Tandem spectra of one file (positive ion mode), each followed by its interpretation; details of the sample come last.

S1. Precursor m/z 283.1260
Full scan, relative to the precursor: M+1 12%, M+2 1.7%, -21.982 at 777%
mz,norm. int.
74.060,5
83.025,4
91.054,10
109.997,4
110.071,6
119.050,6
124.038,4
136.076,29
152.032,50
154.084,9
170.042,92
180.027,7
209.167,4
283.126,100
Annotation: Ion C11H20N2NaO5+, likely [M+Na]+ of C11H20N2O5; structure open. Likely class: Carboxylic acids and derivatives. RT = 535 s Collision energy 50.
Structure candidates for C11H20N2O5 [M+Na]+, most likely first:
Isoleucylglutamate, CCC(C)C(N)C(=O)NC(CCC(=O)O)C(=O)O: 7%
Leu-Glu, CC(C)CC(N)C(=O)NC(CCC(=O)O)C(=O)O: 4%
other: 89%
Fragment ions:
283.126 = precursor
180.027 = C6H7NNaO4+ (C5H13NO lost)
170.042 = C5H9NNaO4+ (C6H11NO lost)
154.084 = C6H13NNaO2+ (C5H7NO3 lost)
152.032 = C5H7NNaO3+ (C6H13NO2 lost)
136.076 = C8H10NO+ (C3H10NNaO4 lost)
119.050 = C8H7O+ (C3H13N2NaO4 lost)
91.054 = C7H7+ (C4H13N2NaO5 lost)
74.060 = C3H8NO+

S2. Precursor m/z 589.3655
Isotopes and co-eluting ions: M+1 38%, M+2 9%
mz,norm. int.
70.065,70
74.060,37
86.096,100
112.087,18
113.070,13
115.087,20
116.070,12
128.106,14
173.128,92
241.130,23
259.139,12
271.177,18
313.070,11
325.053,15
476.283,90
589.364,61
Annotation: Ion C25H49N8O8+, likely [M+H]+ of C25H48N8O8; structure open. Likely class: Carboxylic acids and derivatives. RT = 535 s Collision energy 50.
Fragment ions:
589.364 = precursor
476.283 = C19H38N7O7+ (C6H11NO lost)
313.070 = C17H13O6+
259.139 = C10H19N4O4+
241.130 = C10H17N4O3+
173.128 = C8H17N2O2+
128.106 = C7H14NO+
116.070 = C5H10NO2+
115.087 = C5H11N2O+
113.070 = C5H9N2O+
112.087 = C5H10N3+
86.096 = C5H12N+
74.060 = C3H8NO+
70.065 = C4H8N+

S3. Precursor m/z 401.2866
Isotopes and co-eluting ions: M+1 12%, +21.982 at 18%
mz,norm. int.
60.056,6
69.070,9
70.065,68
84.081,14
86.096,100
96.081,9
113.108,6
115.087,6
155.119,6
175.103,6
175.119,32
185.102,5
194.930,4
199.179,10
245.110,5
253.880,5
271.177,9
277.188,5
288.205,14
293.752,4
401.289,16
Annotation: [M+H]+ of C18H36N6O4: isoleucylleucylarginine, CCC(C)C(N)C(=O)NC(CC(C)C)C(=O)NC(CCCN=C(N)N)C(=O)O, or an isomer much like it. Likely class: Polypeptides. RT = 536 s Collision energy 50.
Fragment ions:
401.289 = precursor
271.177 = C12H23N4O3+ (C6H14N2O lost)
199.179 = C11H23N2O+
185.102 = C7H13N4O2+
175.119 = C6H15N4O2+
155.119 = C8H15N2O+
115.087 = C5H11N2O+
113.108 = C6H13N2+
96.081 = C6H10N+
86.096 = C5H12N+
84.081 = C5H10N+
70.065 = C4H8N+
69.070 = C5H9+

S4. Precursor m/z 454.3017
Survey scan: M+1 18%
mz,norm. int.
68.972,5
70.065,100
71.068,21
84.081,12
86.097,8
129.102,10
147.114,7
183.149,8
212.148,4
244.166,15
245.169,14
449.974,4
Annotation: Ion C22H40N5O5+, likely [M+H]+ of C22H39N5O5; structure open. Likely class: Polypeptides. RT = 536 s Collision energy 50.
Structure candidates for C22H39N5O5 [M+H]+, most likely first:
CCC(C)C(N)C(=O)N1CCCC1C(=O)N1CCCC1C(=O)NC(CCCCN)C(=O)O (in silico): 8%
CC(C)CC(N)C(=O)N1CCCC1C(=O)N1CCCC1C(=O)NC(CCCCN)C(=O)O (in silico): 6%
other: 86%
Fragment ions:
183.149 = C10H19N2O+
147.114 = C6H15N2O2+
129.102 = C6H13N2O+
86.097 = C5H12N+
84.081 = C5H10N+
70.065 = C4H8N+

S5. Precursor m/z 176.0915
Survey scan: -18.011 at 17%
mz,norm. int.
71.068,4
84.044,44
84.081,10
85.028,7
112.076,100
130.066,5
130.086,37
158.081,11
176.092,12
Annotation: Level 2: C7H13NO4 | [M+H]+ | C(CCC(=O)O)(NCC)C(=O)O. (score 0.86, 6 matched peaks). RT = 536 s Collision energy 50.
Fragment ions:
176.092 = precursor
158.081 = C7H12NO3+ (H2O lost)
130.086 = C6H12NO2+ (CH2O2 lost)
112.076 = C6H10NO+ (CH2O2 + H2O lost)
85.028 = C4H5O2+ (C3H9NO2 lost)
84.081 = C5H10N+ (C2H4O4 lost)
84.044 = C4H6NO+ (C3H8O3 lost)

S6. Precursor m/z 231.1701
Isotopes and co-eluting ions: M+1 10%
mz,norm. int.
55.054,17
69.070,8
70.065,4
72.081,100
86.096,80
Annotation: Level 2: ValylIsoleucine | C11H22N2O3 | [M+H]+ | CC(C)C(N)C(=O)NC(C(=O)O)C(C)CC A positional isomer or stereoisomer could give the same spectrum. Belongs to Carboxylic acids and derivatives. RT = 536 s Collision energy 50.
Fragment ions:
86.096 = C5H12N+ (C6H11NO3 lost)
72.081 = C4H10N+ (C7H13NO3 lost)
70.065 = C4H8N+ (C7H15NO3 lost)
55.054 = C4H7+ (C7H16N2O3 lost)

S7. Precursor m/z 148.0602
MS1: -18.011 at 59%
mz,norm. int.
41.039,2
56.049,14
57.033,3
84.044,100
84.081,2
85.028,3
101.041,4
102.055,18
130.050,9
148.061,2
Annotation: Level 2: glutamic acid | C5H9NO4 | [M+H]+ | NC(CCC(=O)O)C(=O)O. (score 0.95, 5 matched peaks). RT = 536 s Collision energy 50.
Fragment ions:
148.061 = precursor
130.050 = C5H8NO3+ (H2O lost)
102.055 = C4H8NO2+ (CH2O2 lost)
85.028 = C4H5O2+ (CH5NO2 lost)
84.044 = C4H6NO+ (CH2O2 + H2O lost)
56.049 = C3H6N+ (C2H4O4 lost)

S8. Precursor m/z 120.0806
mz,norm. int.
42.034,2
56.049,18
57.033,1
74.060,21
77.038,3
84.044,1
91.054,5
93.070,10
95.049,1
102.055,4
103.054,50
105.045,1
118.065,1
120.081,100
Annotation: The ion is C8H10N+. May be an in-source fragment. RT = 535 s Collision energy 50.
Fragment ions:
120.081 = precursor
103.054 = C8H7+ (NH3 lost)
93.070 = C7H9+ (HCN lost)
91.054 = C7H7+ (CH3N lost)
77.038 = C6H5+ (C2H5N lost)
56.049 = C3H6N+ (C5H4 lost)

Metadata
Instrument: Thermo Orbitrap Exploris 240
Run type: pooled QC
Sample metadata: material: Bacterial cells
Study: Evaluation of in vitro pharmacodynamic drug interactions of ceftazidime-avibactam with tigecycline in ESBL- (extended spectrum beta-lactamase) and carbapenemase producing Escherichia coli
